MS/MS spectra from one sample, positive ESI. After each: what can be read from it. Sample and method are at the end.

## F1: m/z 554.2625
56.0497 216 C3H6N+
61.0108 69 C2H5S+
84.0443 103 C4H6NO+
84.0807 800 C5H10N+
91.0539 227 C7H7+
102.0548 83 C4H8NO2+
104.0525 173 C4H10NS+
120.0806 869 C8H10N+
129.1021 352 C6H13N2O+
130.0860 412 C6H12NO2+
147.1123 249 C6H15N2O2+
158.0963 398 C11H12N+
203.1173 768 C12H15N2O+
251.1212 181 C13H19N2OS+
258.1451 290 C11H20N3O4+
276.1544 226 C11H22N3O5+
279.1144 66
554.2626 999 C25H40N5O7S+ (precursor)
What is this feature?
The ion is C25H40N5O7S+. Estimated probability 1.00. tR 1.9 min.

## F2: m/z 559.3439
70.0651 277 C4H8N+
72.0807 379 C4H10N+
84.0443 228 C4H6NO+
84.0807 547 C5H10N+
86.0963 999 C5H12N+
102.0548 454 C4H8NO2+
129.1020 281 C6H13N2O+
130.0861 260 C6H12NO2+
147.1125 267 C6H15N2O2+
155.0812 162 C7H11N2O2+
173.0918 458 C7H13N2O3+
185.1647 90 C10H21N2O+
201.0867 622 C8H13N2O4+
246.1808 113 C11H24N3O3+
314.1704 185 C14H24N3O5+
359.2649 73 C17H35N4O4+
413.2380 53 C19H33N4O6+
559.3446 932 C25H47N6O8+ (precursor)
Identity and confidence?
Likely formula C25H46N6O8 ([M+H]+, ion C25H47N6O8+). Estimated probability 1.00. tR 2.1 min.
Ranked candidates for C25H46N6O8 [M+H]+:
- 14% CC(C)CC(NC(=O)C(CCC(=O)O)NC(=O)C(C)N)C(=O)NC(C(=O)NC(CCCCN)C(=O)O)C(C)C (in silico)
- 86% something else

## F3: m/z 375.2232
60.0445 241 C2H6NO+
70.0651 284 C4H8N+
72.0807 999 C4H10N+
84.0806 168 C5H10N+
86.0962 434 C5H12N+
110.0711 78 C5H8N3+
118.0860 141 C5H12NO2+
120.0805 120 C8H10N+
129.1019 103 C6H13N2O+
143.1176 377 C7H15N2O+
159.1125 150 C7H15N2O2+
171.1124 160 C8H15N2O2+
173.1282 225 C8H17N2O2+
175.1070 115 C7H15N2O3+
187.1073 74 C8H15N2O3+
201.1230 123 C9H17N2O3+
205.1179 516 C8H17N2O4+
258.1442 66 C11H20N3O4+
Which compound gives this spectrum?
Likely formula C16H30N4O6 ([M+H]+, ion C16H31N4O6+). Estimated probability 0.98. tR 2.2 min.

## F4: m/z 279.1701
69.0698 100 C5H9+
70.0650 30 C4H8N+
84.0806 13 C5H10N+
86.0962 999 C5H12N+
93.0697 11 C7H9+
103.0540 32
120.0805 616 C8H10N+
132.1017 12 C6H14NO2+
148.0753 13
149.0231 11 C8H5O3+
166.0859 51 C9H12NO2+
233.1640 14
279.1697 78 C15H23N2O3+ (precursor)
Identity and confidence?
Putatively H-Leu-Phe-OH (C15H22N2O3, [M+H]+): CC(C)CC(N)C(=O)NC(Cc1ccccc1)C(=O)O Isomers are not excluded. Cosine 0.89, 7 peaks. tR 2.3 min.

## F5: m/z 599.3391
70.0651 999 C4H8N+
72.0806 28
84.0442 18
84.0806 31
86.0962 357 C5H12N+
120.0805 19
141.1019 322 C7H13N2O+
157.1332 45 C8H17N2O+
169.0968 337 C8H13N2O2+
201.1230 133 C9H17N2O3+
203.1387 51 C9H19N2O3+
229.1179 35
254.1856 24
282.1807 94 C14H24N3O3+
326.1702 49 C15H24N3O5+
371.2280 234
397.2070 143 C18H29N4O6+
510.2914 48 C24H40N5O7+ (loss of C3H7NO2)
What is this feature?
Likely formula C27H46N6O9 ([M+H]+, ion C27H47N6O9+). Estimated probability 0.99. tR 2.3 min.

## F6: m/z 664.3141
56.0497 135 C3H6N+
69.0698 78 C5H9+
70.0651 321 C4H8N+
72.0807 321 C4H10N+
84.0443 70 C4H6NO+
84.0806 81 C5H10N+
86.0962 999 C5H12N+
87.0551 123 C3H7N2O+
104.0526 194 C4H10NS+
110.0711 78 C5H8N3+
120.0805 70 C8H10N+
141.1019 86 C7H13N2O+
143.1176 153 C7H15N2O+
186.1234 206 C8H16N3O2+
189.0689 115
214.1182 130 C9H16N3O3+
416.1953 95 C17H30N5O5S+
515.2637 128 C22H39N6O6S+
Identity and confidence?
Likely formula C27H49N7O8S2 ([M+H]+, ion C27H50N7O8S2+). Estimated probability 0.90. tR 2.3 min.
Ranked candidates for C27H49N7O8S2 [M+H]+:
- 12% CCC(C)C(NC(=O)CNC(=O)C(N)CCSC)C(=O)NC(CC(N)=O)C(=O)NC(C(=O)NC(CCSC)C(=O)O)C(C)C (in silico)
- 88% something else

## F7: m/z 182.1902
55.0545 112 C4H7+
70.0650 5
83.0854 195 C6H11+ (loss of C6H13N)
91.0540 38
95.0490 14
100.1119 192 C6H14N+ (loss of C6H10)
109.0757 5
119.0490 50
123.0438 62
136.0756 137
147.0437 23
164.0699 7
165.0543 54
182.1901 999 C12H24N+ (precursor)
What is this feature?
The ion is C12H24N+. Estimated probability 1.00. tR 2.4 min.

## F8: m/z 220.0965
68.0495 66 C4H6N+
72.0443 54 C3H6NO+
79.0541 150 C6H7+
91.0540 147 C7H7+
97.1009 30
103.0541 203 C8H7+
105.0697 954 C8H9+
107.0489 158 C7H7O+
120.0806 151 C8H10N+
129.0697 175 C10H9+ (loss of C2H5NO3)
130.0649 134 C9H8N+ (loss of C3H6O3)
131.0490 78 C9H7O+ (loss of C3H7NO2)
144.0805 62 C10H10N+ (loss of C2H4O3)
146.0962 160 C10H12N+ (loss of C2H2O3)
156.0806 205 C11H10N+ (loss of CH2O2 + H2O)
174.0911 880 C11H12NO+ (loss of CH2O2)
203.1096 31
220.0963 999 C12H14NO3+ (precursor)
Identity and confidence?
The ion is C12H14NO3+. Estimated probability 0.99. tR 2.4 min.

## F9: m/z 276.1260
56.0497 117 C3H6N+
58.9952 154 C2H3S+
67.0542 195 C5H7+
70.0651 148 C4H8N+
86.0057 144 C3H4NS+
93.0697 148 C7H9+
95.0854 270 C7H11+
97.0105 117 C5H5S+
109.1011 286 C8H13+
120.0805 109 C8H10N+
122.0268 157 C3H8NO2S+
132.0112 156 C4H6NO2S+
155.1065 111 C9H15O2+
212.1099 151 C11H18NOS+ (loss of CH2O2 + H2O)
230.1206 121 C11H20NO2S+ (loss of CH2O2)
258.1154 108 C12H20NO3S+ (loss of H2O)
259.0995 148 C12H19O4S+ (loss of NH3)
276.1260 999 C12H22NO4S+ (precursor)
Which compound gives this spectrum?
The ion is C12H22NO4S+. Estimated probability 0.94. tR 2.4 min.
Ranked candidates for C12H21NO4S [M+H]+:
- 41% 2-(7-carboxyheptyl)-1,3-thiazolidine-4-carboxylic acid, O=C(O)CCCCCCCC1NC(C(=O)O)CS1
- 59% something else

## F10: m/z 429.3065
69.0698 33
70.0651 387 C4H8N+
72.0807 122 C4H10N+
84.0443 41 C4H6NO+
84.0807 72 C5H10N+
86.0963 999 C5H12N+
120.0805 38
129.1020 39
132.1017 42 C6H14NO2+
157.1333 88 C8H17N2O+
185.1282 79 C9H17N2O2+
199.1803 145 C11H23N2O+
201.1233 34
203.1388 61 C9H19N2O3+
227.1751 82 C12H23N2O2+
229.1544 86 C11H21N2O3+
245.1857 97 C12H25N2O3+
298.2117 54 C15H28N3O3+
Best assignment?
Likely formula C21H40N4O5 ([M+H]+, ion C21H41N4O5+). Estimated probability 0.98. tR 2.4 min.

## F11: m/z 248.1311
55.0545 78 C4H7+
57.0337 77 C3H5O+
58.9952 72 C2H3S+
67.0543 225 C5H7+
69.0698 209 C5H9+
72.0807 67 C4H10N+
76.0215 103 C2H6NS+
84.0807 116 C5H10N+
86.0963 104 C5H12N+
89.0054 137 C3H5OS+
101.0960 97 C6H13O+
109.1011 179 C8H13+
120.0806 255 C8H10N+
122.0269 637 C3H8NO2S+
127.1115 364 C8H15O+
148.0423 145 C5H10NO2S+
159.0835 999 C8H15OS+ (loss of C3H7NO2)
248.1305 151 C11H22NO3S+ (precursor)
Which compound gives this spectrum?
Likely formula C11H21NO3S ([M+H]+, ion C11H22NO3S+). Class: Carboxylic acids and derivatives. Estimated probability 0.96. tR 2.4 min.
Ranked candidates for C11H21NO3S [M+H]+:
- 16% CCCCCC(=O)CCSCC(N)C(=O)O (in silico)
- 84% something else

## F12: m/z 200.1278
55.0545 81 C4H7+
69.0698 85 C5H9+
70.0652 72 C4H8N+
72.0807 135 C4H10N+
84.0443 154 C4H6NO+
84.0807 123 C5H10N+
86.0963 164 C5H12N+
95.0854 148 C7H11+
96.0807 225 C6H10N+
98.0602 58 C5H8NO+
112.1119 500 C7H14N+ (loss of C3H4O3)
136.1118 132 C9H14N+ (loss of CH2O2 + H2O)
140.1069 338 C8H14NO+ (loss of C2H4O2)
154.1224 999 C9H16NO+ (loss of CH2O2)
154.1584 138
155.0810 56
158.1173 211 C8H16NO2+ (loss of C2H2O)
200.1278 972 C10H18NO3+ (precursor)
What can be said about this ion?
Likely formula C10H17NO3 ([M+H]+, ion C10H18NO3+). Estimated probability 0.77. tR 2.5 min.
Ranked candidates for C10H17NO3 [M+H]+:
- 45% 3-methyl-2-[[(Z)-4-oxopent-2-en-2-yl]amino]butanoic acid, CC(=O)C=C(C)NC(C(=O)O)C(C)C
- 55% something else

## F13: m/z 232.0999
56.0498 255 C3H6N+
58.9953 163 C2H3S+
61.0108 409 C2H5S+
69.0699 359 C5H9+
72.0808 230 C4H10N+
73.0840 111
87.0262 154 C4H7S+
96.0807 261 C6H10N+
104.0528 335 C4H10NS+
120.0806 122 C8H10N+
133.0316 569 C5H9O2S+ (loss of C5H9NO)
138.0913 497 C8H12NO+ (loss of C2H6O2S)
143.0890 153 C8H15S+ (loss of C2H3NO3)
144.0840 239 C7H14NS+ (loss of C3H4O3)
186.0941 212 C9H16NOS+ (loss of CH2O2)
190.0895 358 C8H16NO2S+ (loss of C2H2O)
215.1096 155
232.0998 999 C10H18NO3S+ (precursor)
Best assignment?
The ion is C10H18NO3S+. Estimated probability 0.96. tR 2.5 min.
Ranked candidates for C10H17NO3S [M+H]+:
- 17% CSCCC(NC(C)=CC(C)=O)C(=O)O (in silico)
- 83% something else

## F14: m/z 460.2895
55.0545 35
56.0497 47 C3H6N+
67.0543 60 C5H7+
69.0699 35
70.0651 89 C4H8N+
72.0807 97 C4H10N+
81.0698 51 C6H9+
84.0443 999 C4H6NO+
84.0807 41 C5H10N+
86.0963 126 C5H12N+
93.0698 36
95.0854 32
102.0549 186 C4H8NO2+
120.0806 64 C8H10N+
130.0498 770 C5H8NO3+
148.0602 545 C5H10NO4+
277.2159 114 C18H29O2+
295.2264 51 C18H31O3+
What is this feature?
Likely formula C23H41NO8 ([M+H]+, ion C23H42NO8+). Class: Carboxylic acids and derivatives. Estimated probability 0.93. tR 2.5 min.

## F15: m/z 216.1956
55.0545 755 C4H7+
57.0701 331 C4H9+
62.0602 310
67.0543 380 C5H7+
69.0699 720 C5H9+
72.0808 334 C4H10N+
81.0699 498 C6H9+
83.0854 760 C6H11+
86.0964 270
93.0698 255 C7H9+
95.0854 398 C7H11+
97.1011 559 C7H13+
107.0855 372 C8H11+
121.1009 301 C9H13+ (loss of C3H13NO2)
163.1478 999 C12H19+ (loss of 2 H2O + NH3)
170.0994 309
181.1586 627 C12H21O+ (loss of H2O + NH3)
198.1851 319 C12H24NO+ (loss of H2O)
Identity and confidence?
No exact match. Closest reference: 12-Hydroxy lauric acid, O=C(O)CCCCCCCCCCCO ([M+H]+ 217.1798), shifted by -0.9840 (+HN -O). So [M+H]+ of C12H25NO2. Probably O replaced by NH (such as acid to amide); the site is not known. The formula is firmer than the structure. tR 2.6 min.

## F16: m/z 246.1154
55.0545 74 C4H7+
58.9952 353 C2H3S+
70.0651 91 C4H8N+
86.0599 178 C4H8NO+
86.0963 264 C5H12N+
86.9898 136 C3H3OS+
87.0996 183
88.0755 78 C4H10NO+
100.1120 97 C6H14N+
105.0004 102 C3H5O2S+
124.1120 97 C8H14N+
142.1225 429 C8H16NO+
154.1225 605 C9H16NO+ (loss of C2H4O2S)
173.0266 111 C7H9O3S+ (loss of C4H11N)
200.1101 156 C10H18NOS+ (loss of CH2O2)
218.1206 122 C10H20NO2S+ (loss of CO)
228.1050 441 C11H18NO2S+ (loss of H2O)
246.1154 999 C11H20NO3S+ (precursor)
Which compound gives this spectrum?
The ion is C11H20NO3S+. Estimated probability 0.98. tR 2.6 min.

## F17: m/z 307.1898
67.0543 49 C5H7+
70.0651 26
71.0855 31
79.0542 28
81.0698 53 C6H9+
86.0963 54
91.0541 27
93.0697 38
95.0854 101 C7H11+
105.0698 36
123.0803 104 C8H11O+
151.0752 999 C9H11O2+
177.0908 46 C11H13O2+
191.1065 163 C12H15O2+
203.1066 46 C13H15O2+
271.1690 83 C18H23O2+ (loss of 2 H2O)
289.1795 114 C18H25O3+ (loss of H2O)
307.1883 31 C18H27O4+ (precursor)
What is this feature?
The ion is C18H27O4+. Estimated probability 1.00. tR 2.6 min.

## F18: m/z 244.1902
55.0544 181 C4H7+
58.9952 80
67.0542 140 C5H7+
69.0698 117 C5H9+
79.0541 141 C6H7+
81.0697 251 C6H9+
83.0853 154 C6H11+
93.0697 195 C7H9+
95.0854 171 C7H11+
97.1010 96 C7H13+
107.0853 96 C8H11+
121.1009 165 C9H13+
132.0111 89
140.1431 72 C9H18N+
163.1478 123 C12H19+ (loss of CH7NO3)
180.1743 202 C12H22N+ (loss of CH2O2 + H2O)
208.1692 145 C13H22NO+ (loss of 2 H2O)
226.1797 999 C13H24NO2+ (loss of H2O)
Best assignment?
Likely formula C13H25NO3 ([M+H]+, ion C13H26NO3+). Estimated probability 0.95. tR 2.6 min.
Ranked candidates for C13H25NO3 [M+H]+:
- 21% 13-amino-13-oxotridecanoic acid, NC(=O)CCCCCCCCCCCC(=O)O (in silico)
- 79% something else

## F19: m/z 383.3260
55.0545 164 C4H7+
67.0543 321 C5H7+
69.0698 127 C5H9+
70.0651 278 C4H8N+
72.0807 680 C4H10N+
79.0541 180 C6H7+
81.0698 391 C6H9+
91.0541 141 C7H7+
93.0698 189 C7H9+
95.0854 291 C7H11+
105.0698 141 C8H9+
107.0854 129 C8H11+
109.1011 116 C8H13+
222.1848 268 C14H24NO+
308.1671 147
348.2887 228 C22H38NO2+ (loss of H2O + NH3)
365.3155 999 C22H41N2O2+ (loss of H2O)
383.3271 193 C22H43N2O3+ (precursor)
Which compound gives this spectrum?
Likely formula C22H42N2O3 ([M+H]+, ion C22H43N2O3+). Estimated probability 0.95. tR 2.6 min.

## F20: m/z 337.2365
55.0545 301 C4H7+
67.0543 581 C5H7+
79.0542 334 C6H7+
81.0698 494 C6H9+
87.0440 284 C4H7O2+ (*CCCC(=O)O)
91.0541 384 C7H7+
93.0698 381 C7H9+
95.0854 335 C7H11+
105.0698 342 C8H9+
119.0853 276 C9H11+
129.0697 238 C10H9+
131.0854 377 C10H11+
143.0853 236 C11H11+
157.1011 244 C12H13+
177.0545 499
283.2050 258 C20H27O+ (loss of 3 H2O)
301.2157 999 C20H29O2+ (loss of 2 H2O)
319.2241 415
What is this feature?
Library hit: PGB1; C20H32O4; [M+H]+; C1(=O)CCC(C=CC(O)CCCCC)=C1CCCCCCC(=O)O. tR 2.6 min.

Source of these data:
Source: Mus musculus
Mass spectrometer: Q Exactive
Distance from anus: 10 cm
Time: 89 days post infection
Health: healthy
Treatment: uninfected control
Material: small intestine tissue
Method: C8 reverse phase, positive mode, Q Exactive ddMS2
Setting: ileum
Title: Mice GIMap Small-Intestine Positive
